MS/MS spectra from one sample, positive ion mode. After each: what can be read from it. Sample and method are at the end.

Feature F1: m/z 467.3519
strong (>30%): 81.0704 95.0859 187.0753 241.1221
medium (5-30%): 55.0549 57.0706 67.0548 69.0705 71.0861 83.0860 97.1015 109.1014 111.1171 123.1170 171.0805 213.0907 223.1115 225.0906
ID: Composition C31H47O3+; not identified further. Class: Prenol lipids. RT 14.7 min.
Annotated peaks: m/z 55.0549 C4H7+; m/z 57.0706 C4H9+; m/z 67.0548 C5H7+; m/z 69.0705 C5H9+; m/z 71.0861 C5H11+; m/z 81.0704 C6H9+; m/z 83.0860 C6H11+; m/z 95.0859 C7H11+; m/z 97.1015 C7H13+; m/z 109.1014 C8H13+; m/z 111.1171 C8H15+; m/z 123.1170 C9H15+; m/z 171.0805 C12H11O+; m/z 187.0753 C12H11O2+; m/z 213.0907 C14H13O2+; m/z 223.1115 C16H15O+; m/z 225.0906 C15H13O2+; m/z 241.1221 C16H17O2+

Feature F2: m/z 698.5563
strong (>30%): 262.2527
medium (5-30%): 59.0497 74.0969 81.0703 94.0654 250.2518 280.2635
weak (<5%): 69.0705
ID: Likely formula C40H75NO8 ([M+H]+, ion C40H76NO8+). Class: Sphingolipids. RT 14.7 min.
Annotated peaks: m/z 59.0497 C3H7O+; m/z 69.0705 C5H9+; m/z 74.0969 C4H12N+; m/z 81.0703 C6H9+; m/z 94.0654 C6H8N+; m/z 262.2527 C18H32N+; m/z 280.2635 C18H34NO+

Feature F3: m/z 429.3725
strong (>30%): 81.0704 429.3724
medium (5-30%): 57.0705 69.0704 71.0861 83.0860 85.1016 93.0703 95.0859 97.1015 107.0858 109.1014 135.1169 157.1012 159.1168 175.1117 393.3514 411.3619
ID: Likely formula C29H48O2 ([M+H]+, ion C29H49O2+). Class: Steroids and steroid derivatives. RT 14.8 min.
Structure candidates for C29H48O2 [M+H]+, most likely first: CCC(CCC(C)C1CCC2C3C(=O)C=C4CC(O)CCC4(C)C3CCC12C)C(C)C, p=46%; Stigmastane-3,6-dione, CCC(CCC(C)C1CCC2C3CC(=O)C4CC(=O)CCC4(C)C3CCC12C)C(C)C, p=8%; CCC(CCC(C)C1CCC2C3C(C=O)=C4CC(O)CCC4(C)C3CCC12C)C(C)C, p=4%; CCC(CCC(C)C1CCC2C3C(=O)C(=O)C4CCCCC4(C)C3CCC12C)C(C)C, p=3%; none of these, p=39%
Annotated peaks: m/z 57.0705 C4H9+; m/z 69.0704 C5H9+; m/z 71.0861 C5H11+; m/z 81.0704 C6H9+; m/z 83.0860 C6H11+; m/z 85.1016 C6H13+; m/z 93.0703 C7H9+; m/z 95.0859 C7H11+; m/z 97.1015 C7H13+; m/z 107.0858 C8H11+; m/z 109.1014 C8H13+; m/z 135.1169 C10H15+; m/z 157.1012 C12H13+; m/z 159.1168 C12H15+; m/z 175.1117 C12H15O+; m/z 393.3514 C29H45+; m/z 429.3724 C29H49O2+ precursor

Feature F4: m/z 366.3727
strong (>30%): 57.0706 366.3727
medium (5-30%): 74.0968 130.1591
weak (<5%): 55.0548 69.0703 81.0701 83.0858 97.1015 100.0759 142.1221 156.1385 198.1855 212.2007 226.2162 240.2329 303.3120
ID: Likely formula C24H47NO ([M+H]+, ion C24H48NO+). RT 14.8 min.
Structure candidates for C24H47NO [M+H]+, most likely first: CCCCCCC=CCCCCCCCC(=O)N(CCCC)CCCC (in silico), p=18%; none of these, p=82%
Annotated peaks: m/z 55.0548 C4H7+; m/z 57.0706 C4H9+; m/z 69.0703 C5H9+; m/z 74.0968 C4H12N+; m/z 81.0701 C6H9+; m/z 83.0858 C6H11+; m/z 97.1015 C7H13+; m/z 100.0759 C5H10NO+; m/z 130.1591 C8H20N+; m/z 142.1221 C8H16NO+; m/z 156.1385 C9H18NO+; m/z 198.1855 C12H24NO+; m/z 212.2007 C13H26NO+; m/z 226.2162 C14H28NO+; m/z 240.2329 C15H30NO+; m/z 366.3727 C24H48NO+ precursor

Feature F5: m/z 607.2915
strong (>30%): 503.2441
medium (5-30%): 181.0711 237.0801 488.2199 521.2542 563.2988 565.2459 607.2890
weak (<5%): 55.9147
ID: The ion is best explained as C23H46F2N4O10P+. RT 14.8 min.
Annotated peaks: m/z 488.2199 C15H37F2N3O10P+; m/z 521.2542 C22H39FN4O7P+; m/z 565.2459 C20H40F2N4O10P+; m/z 607.2890 C23H46F2N4O10P+ precursor

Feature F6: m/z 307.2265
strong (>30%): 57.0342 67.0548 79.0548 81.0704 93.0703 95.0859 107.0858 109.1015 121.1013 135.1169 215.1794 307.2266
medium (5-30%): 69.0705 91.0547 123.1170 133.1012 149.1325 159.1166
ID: Composition C19H31O3+; not identified further. RT 15.0 min.
Annotated peaks: m/z 57.0342 C3H5O+; m/z 67.0548 C5H7+; m/z 69.0705 C5H9+; m/z 79.0548 C6H7+; m/z 81.0704 C6H9+; m/z 91.0547 C7H7+; m/z 93.0703 C7H9+; m/z 95.0859 C7H11+; m/z 107.0858 C8H11+; m/z 109.1015 C8H13+; m/z 121.1013 C9H13+; m/z 123.1170 C9H15+; m/z 133.1012 C10H13+; m/z 135.1169 C10H15+; m/z 149.1325 C11H17+; m/z 159.1166 C12H15+; m/z 215.1794 C16H23+; m/z 307.2266 C19H31O3+ precursor

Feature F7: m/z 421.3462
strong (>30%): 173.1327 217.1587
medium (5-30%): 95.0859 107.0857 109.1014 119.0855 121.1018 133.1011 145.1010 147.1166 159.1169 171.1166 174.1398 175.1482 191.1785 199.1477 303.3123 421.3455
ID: Composition C30H45O+; not identified further. RT 15.0 min.
Annotated peaks: m/z 95.0859 C7H11+; m/z 107.0857 C8H11+; m/z 109.1014 C8H13+; m/z 119.0855 C9H11+; m/z 121.1018 C9H13+; m/z 133.1011 C10H13+; m/z 145.1010 C11H13+; m/z 147.1166 C11H15+; m/z 159.1169 C12H15+; m/z 171.1166 C13H15+; m/z 173.1327 C13H17+; m/z 175.1482 C13H19+; m/z 199.1477 C15H19+; m/z 217.1587 C15H21O+; m/z 421.3455 C30H45O+ precursor

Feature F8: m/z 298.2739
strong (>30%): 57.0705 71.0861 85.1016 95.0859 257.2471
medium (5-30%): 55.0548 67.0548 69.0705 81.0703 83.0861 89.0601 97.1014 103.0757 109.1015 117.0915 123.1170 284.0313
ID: Composition C18H36NO2+; not identified further. RT 15.1 min.
Annotated peaks: m/z 55.0548 C4H7+; m/z 57.0705 C4H9+; m/z 67.0548 C5H7+; m/z 69.0705 C5H9+; m/z 71.0861 C5H11+; m/z 81.0703 C6H9+; m/z 83.0861 C6H11+; m/z 85.1016 C6H13+; m/z 95.0859 C7H11+; m/z 97.1014 C7H13+; m/z 103.0757 C5H11O2+; m/z 109.1015 C8H13+; m/z 117.0915 C6H13O2+; m/z 123.1170 C9H15+

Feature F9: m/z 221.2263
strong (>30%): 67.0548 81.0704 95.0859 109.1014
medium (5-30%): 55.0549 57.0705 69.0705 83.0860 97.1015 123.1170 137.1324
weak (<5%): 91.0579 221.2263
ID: Composition C16H29+; not identified further. RT 15.1 min.
Annotated peaks: m/z 55.0549 C4H7+; m/z 57.0705 C4H9+; m/z 67.0548 C5H7+; m/z 69.0705 C5H9+; m/z 81.0704 C6H9+; m/z 83.0860 C6H11+; m/z 95.0859 C7H11+; m/z 97.1015 C7H13+; m/z 109.1014 C8H13+; m/z 123.1170 C9H15+; m/z 137.1324 C10H17+; m/z 221.2263 C16H29+ precursor

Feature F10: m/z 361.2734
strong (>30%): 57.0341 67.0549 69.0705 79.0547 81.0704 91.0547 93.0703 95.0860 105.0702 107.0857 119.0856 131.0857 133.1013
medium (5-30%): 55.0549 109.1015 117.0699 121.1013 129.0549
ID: Composition C23H37O3+; not identified further. RT 15.1 min.
Annotated peaks: m/z 55.0549 C4H7+; m/z 57.0341 C3H5O+; m/z 67.0549 C5H7+; m/z 69.0705 C5H9+; m/z 79.0547 C6H7+; m/z 81.0704 C6H9+; m/z 91.0547 C7H7+; m/z 93.0703 C7H9+; m/z 95.0860 C7H11+; m/z 105.0702 C8H9+; m/z 107.0857 C8H11+; m/z 109.1015 C8H13+; m/z 117.0699 C9H9+; m/z 119.0856 C9H11+; m/z 121.1013 C9H13+; m/z 129.0549 C6H9O3+; m/z 131.0857 C10H11+; m/z 133.1013 C10H13+

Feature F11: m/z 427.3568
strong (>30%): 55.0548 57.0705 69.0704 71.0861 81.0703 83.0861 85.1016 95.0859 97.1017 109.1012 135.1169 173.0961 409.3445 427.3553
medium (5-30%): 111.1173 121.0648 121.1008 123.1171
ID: Likely formula C29H46O2 ([M+H]+, ion C29H47O2+). Class: Steroids and steroid derivatives. RT 15.1 min.
Structure candidates for C29H46O2 [M+H]+, most likely first: 6-Hydroxystigmasta-4,22-dien-3-one, CCC(C=CC(C)C1CCC2C3CC(O)C4=CC(=O)CCC4(C)C3CCC12C)C(C)C, p=10%; 7-Oxostigmasterol, CCC(C=CC(C)C1CCC2C3C(=O)C=C4CC(O)CCC4(C)C3CCC12C)C(C)C, p=10%; CCC(C=CC(C)C1CCC2C3CC(=O)C4CC5OC5CC4(C)C3CCC12C)C(C)C, p=7%; CCC(C=CC(C)C1CCC2C3CC=C4CC(O)CC(=O)C4(C)C3CCC12C)C(C)C, p=4%; none of these, p=69%
Annotated peaks: m/z 55.0548 C4H7+; m/z 57.0705 C4H9+; m/z 69.0704 C5H9+; m/z 71.0861 C5H11+; m/z 81.0703 C6H9+; m/z 83.0861 C6H11+; m/z 85.1016 C6H13+; m/z 95.0859 C7H11+; m/z 97.1017 C7H13+; m/z 109.1012 C8H13+; m/z 111.1173 C8H15+; m/z 121.0648 C8H9O+; m/z 121.1008 C9H13+; m/z 123.1171 C9H15+; m/z 135.1169 C10H15+; m/z 173.0961 C12H13O+; m/z 427.3553 C29H47O2+ precursor

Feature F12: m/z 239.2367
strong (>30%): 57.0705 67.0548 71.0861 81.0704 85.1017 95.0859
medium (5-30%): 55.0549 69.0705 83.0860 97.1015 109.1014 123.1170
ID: Composition C16H31O+; not identified further. Class: Fatty Acyls. RT 15.1 min.
Annotated peaks: m/z 55.0549 C4H7+; m/z 57.0705 C4H9+; m/z 67.0548 C5H7+; m/z 69.0705 C5H9+; m/z 71.0861 C5H11+; m/z 81.0704 C6H9+; m/z 83.0860 C6H11+; m/z 85.1017 C6H13+; m/z 95.0859 C7H11+; m/z 97.1015 C7H13+; m/z 109.1014 C8H13+; m/z 123.1170 C9H15+

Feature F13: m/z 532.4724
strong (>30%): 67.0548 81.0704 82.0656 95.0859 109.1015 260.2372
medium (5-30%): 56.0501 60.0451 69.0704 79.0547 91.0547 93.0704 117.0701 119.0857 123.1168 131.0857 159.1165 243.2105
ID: Composition C34H62NO3+; not identified further. RT 15.1 min.
Annotated peaks: m/z 56.0501 C3H6N+; m/z 60.0451 C2H6NO+; m/z 67.0548 C5H7+; m/z 69.0704 C5H9+; m/z 79.0547 C6H7+; m/z 81.0704 C6H9+; m/z 82.0656 C5H8N+; m/z 91.0547 C7H7+; m/z 93.0704 C7H9+; m/z 95.0859 C7H11+; m/z 109.1015 C8H13+; m/z 117.0701 C9H9+; m/z 119.0857 C9H11+; m/z 123.1168 C9H15+; m/z 131.0857 C10H11+; m/z 159.1165 C12H15+; m/z 243.2105 C18H27+; m/z 260.2372 C18H30N+

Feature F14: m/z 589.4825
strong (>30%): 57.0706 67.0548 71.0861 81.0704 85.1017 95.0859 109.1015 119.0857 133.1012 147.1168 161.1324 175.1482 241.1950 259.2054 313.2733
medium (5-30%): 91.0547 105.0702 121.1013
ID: Likely formula C37H64O5 ([M+H]+, ion C37H65O5+). Class: Glycerolipids. RT 15.2 min.
Annotated peaks: m/z 57.0706 C4H9+; m/z 67.0548 C5H7+; m/z 71.0861 C5H11+; m/z 81.0704 C6H9+; m/z 85.1017 C6H13+; m/z 91.0547 C7H7+; m/z 95.0859 C7H11+; m/z 105.0702 C8H9+; m/z 109.1015 C8H13+; m/z 119.0857 C9H11+; m/z 121.1013 C9H13+; m/z 133.1012 C10H13+; m/z 147.1168 C11H15+; m/z 161.1324 C12H17+; m/z 175.1482 C13H19+; m/z 241.1950 C18H25+; m/z 259.2054 C18H27O+

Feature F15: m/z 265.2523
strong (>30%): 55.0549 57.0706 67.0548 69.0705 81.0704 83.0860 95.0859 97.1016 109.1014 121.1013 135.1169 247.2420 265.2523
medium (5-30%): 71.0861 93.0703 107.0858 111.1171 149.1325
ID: Composition C18H33O+; not identified further. Class: Fatty Acyls. RT 15.2 min.
Annotated peaks: m/z 55.0549 C4H7+; m/z 57.0706 C4H9+; m/z 67.0548 C5H7+; m/z 69.0705 C5H9+; m/z 71.0861 C5H11+; m/z 81.0704 C6H9+; m/z 83.0860 C6H11+; m/z 93.0703 C7H9+; m/z 95.0859 C7H11+; m/z 97.1016 C7H13+; m/z 107.0858 C8H11+; m/z 109.1014 C8H13+; m/z 111.1171 C8H15+; m/z 121.1013 C9H13+; m/z 135.1169 C10H15+; m/z 149.1325 C11H17+; m/z 247.2420 C18H31+; m/z 265.2523 C18H33O+ precursor

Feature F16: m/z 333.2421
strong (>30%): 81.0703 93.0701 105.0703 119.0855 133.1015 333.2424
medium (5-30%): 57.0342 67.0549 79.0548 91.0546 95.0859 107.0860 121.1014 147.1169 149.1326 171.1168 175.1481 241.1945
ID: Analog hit: *OCC1CO1 with * = one 20:4 acyl chain | [M+H]+ | delta -28.0313 | -C2H4. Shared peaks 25, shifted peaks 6. Likely C21H32O3, observed as [M+H]+. Likely change: C2H4 fewer (chain two carbons shorter). The scaffold is a hypothesis. RT 15.2 min.
Annotated peaks: m/z 57.0342 C3H5O+; m/z 67.0549 C5H7+; m/z 79.0548 C6H7+; m/z 81.0703 C6H9+; m/z 91.0546 C7H7+; m/z 93.0701 C7H9+; m/z 95.0859 C7H11+; m/z 105.0703 C8H9+; m/z 107.0860 C8H11+; m/z 119.0855 C9H11+; m/z 121.1014 C9H13+; m/z 133.1015 C10H13+; m/z 147.1169 C11H15+; m/z 171.1168 C13H15+; m/z 175.1481 C13H19+; m/z 333.2424 C21H33O3+ precursor

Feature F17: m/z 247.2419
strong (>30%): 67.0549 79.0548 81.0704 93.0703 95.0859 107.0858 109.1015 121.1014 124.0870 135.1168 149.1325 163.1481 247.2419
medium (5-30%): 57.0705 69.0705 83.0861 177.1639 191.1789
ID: Composition C18H31+; not identified further. RT 15.2 min.
Annotated peaks: m/z 57.0705 C4H9+; m/z 67.0549 C5H7+; m/z 69.0705 C5H9+; m/z 79.0548 C6H7+; m/z 81.0704 C6H9+; m/z 83.0861 C6H11+; m/z 93.0703 C7H9+; m/z 95.0859 C7H11+; m/z 107.0858 C8H11+; m/z 109.1015 C8H13+; m/z 121.1014 C9H13+; m/z 135.1168 C10H15+; m/z 149.1325 C11H17+; m/z 163.1481 C12H19+; m/z 177.1639 C13H21+; m/z 247.2419 C18H31+ precursor

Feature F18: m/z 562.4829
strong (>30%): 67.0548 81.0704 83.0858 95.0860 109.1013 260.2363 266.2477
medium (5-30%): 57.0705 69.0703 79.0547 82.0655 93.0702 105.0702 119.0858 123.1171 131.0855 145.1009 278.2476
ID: Best ion formula, uncertain: C35H64NO4+. RT 15.2 min.
Annotated peaks: m/z 57.0705 C4H9+; m/z 67.0548 C5H7+; m/z 69.0703 C5H9+; m/z 79.0547 C6H7+; m/z 81.0704 C6H9+; m/z 82.0655 C5H8N+; m/z 83.0858 C6H11+; m/z 93.0702 C7H9+; m/z 95.0860 C7H11+; m/z 105.0702 C8H9+; m/z 109.1013 C8H13+; m/z 119.0858 C9H11+; m/z 123.1171 C9H15+; m/z 131.0855 C10H11+; m/z 145.1009 C11H13+; m/z 266.2477 C17H32NO+; m/z 278.2476 C18H32NO+

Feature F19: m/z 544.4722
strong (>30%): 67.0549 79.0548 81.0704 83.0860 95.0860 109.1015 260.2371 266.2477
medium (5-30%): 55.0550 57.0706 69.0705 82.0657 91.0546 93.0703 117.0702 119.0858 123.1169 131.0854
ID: Best ion formula, uncertain: C35H62NO3+. Another ion of the same compound would help confirm this. RT 15.2 min.
Annotated peaks: m/z 55.0550 C4H7+; m/z 57.0706 C4H9+; m/z 67.0549 C5H7+; m/z 69.0705 C5H9+; m/z 79.0548 C6H7+; m/z 81.0704 C6H9+; m/z 82.0657 C5H8N+; m/z 83.0860 C6H11+; m/z 91.0546 C7H7+; m/z 93.0703 C7H9+; m/z 95.0860 C7H11+; m/z 109.1015 C8H13+; m/z 117.0702 C9H9+; m/z 119.0858 C9H11+; m/z 123.1169 C9H15+; m/z 131.0854 C10H11+; m/z 260.2371 C18H30N+; m/z 266.2477 C17H32NO+

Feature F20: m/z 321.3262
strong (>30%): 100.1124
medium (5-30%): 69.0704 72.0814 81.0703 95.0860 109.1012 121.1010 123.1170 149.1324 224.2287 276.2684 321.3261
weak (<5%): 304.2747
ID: Likely formula C21H40N2 ([M+H]+, ion C21H41N2+). RT 15.4 min.
Structure candidates for C21H40N2 [M+H]+, most likely first: CC(C)=CCCC(C)=CCCC(C)=CCNCCCCN(C)C (in silico), p=12%; none of these, p=88%
Annotated peaks: m/z 69.0704 C5H9+; m/z 72.0814 C4H10N+; m/z 81.0703 C6H9+; m/z 95.0860 C7H11+; m/z 100.1124 C6H14N+; m/z 109.1012 C8H13+; m/z 121.1010 C9H13+; m/z 123.1170 C9H15+; m/z 149.1324 C11H17+; m/z 276.2684 C19H34N+; m/z 321.3261 C21H41N2+ precursor

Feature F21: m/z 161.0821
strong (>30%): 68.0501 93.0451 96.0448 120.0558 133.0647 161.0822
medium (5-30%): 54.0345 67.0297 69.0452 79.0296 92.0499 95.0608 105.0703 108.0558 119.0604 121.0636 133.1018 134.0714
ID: Composition C8H9N4+; not identified further. RT 16.2 min.
Annotated peaks: m/z 54.0345 C3H4N+; m/z 67.0297 C3H3N2+; m/z 68.0501 C4H6N+; m/z 69.0452 C3H5N2+; m/z 79.0296 C4H3N2+; m/z 92.0499 C6H6N+; m/z 93.0451 C5H5N2+; m/z 95.0608 C5H7N2+; m/z 108.0558 C5H6N3+; m/z 119.0604 C7H7N2+; m/z 120.0558 C6H6N3+; m/z 121.0636 C6H7N3+•; m/z 133.0647 C7H7N3+•; m/z 134.0714 C7H8N3+; m/z 161.0822 C8H9N4+ precursor

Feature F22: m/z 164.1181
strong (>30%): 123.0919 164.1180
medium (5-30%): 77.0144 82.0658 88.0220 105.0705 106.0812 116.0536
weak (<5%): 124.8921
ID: Composition C9H14N3+; not identified further. RT 16.4 min.
Annotated peaks: m/z 77.0144 C4HN2+; m/z 82.0658 C5H8N+; m/z 105.0705 C8H9+; m/z 123.0919 C7H11N2+; m/z 164.1180 C9H14N3+ precursor

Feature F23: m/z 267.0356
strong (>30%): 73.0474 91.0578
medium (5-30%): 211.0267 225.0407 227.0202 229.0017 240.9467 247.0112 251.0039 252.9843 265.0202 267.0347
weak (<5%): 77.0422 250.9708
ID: Unknown. RT 16.7 min.

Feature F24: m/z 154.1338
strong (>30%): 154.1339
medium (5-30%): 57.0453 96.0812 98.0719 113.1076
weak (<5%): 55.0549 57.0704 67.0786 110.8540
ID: Composition C8H16N3+; not identified further. RT 17.4 min.
Annotated peaks: m/z 55.0549 C4H7+; m/z 57.0453 C2H5N2+; m/z 57.0704 C4H9+; m/z 96.0812 C6H10N+; m/z 98.0719 C4H8N3+; m/z 113.1076 C6H13N2+; m/z 154.1339 C8H16N3+ precursor

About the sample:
Sample origin: Rivularia sp.
Instrument: Q Exactive HF
Study design: Method validation of native metabolomics, where chymotrypsin is infused post-column to detect protein-small molecule binding. Runs include a cyanobacterial crude extract, blanks, QC and standards or purified compounds tested for binding.
This injection: material: cyanobacterial biofilm crude extract
Project: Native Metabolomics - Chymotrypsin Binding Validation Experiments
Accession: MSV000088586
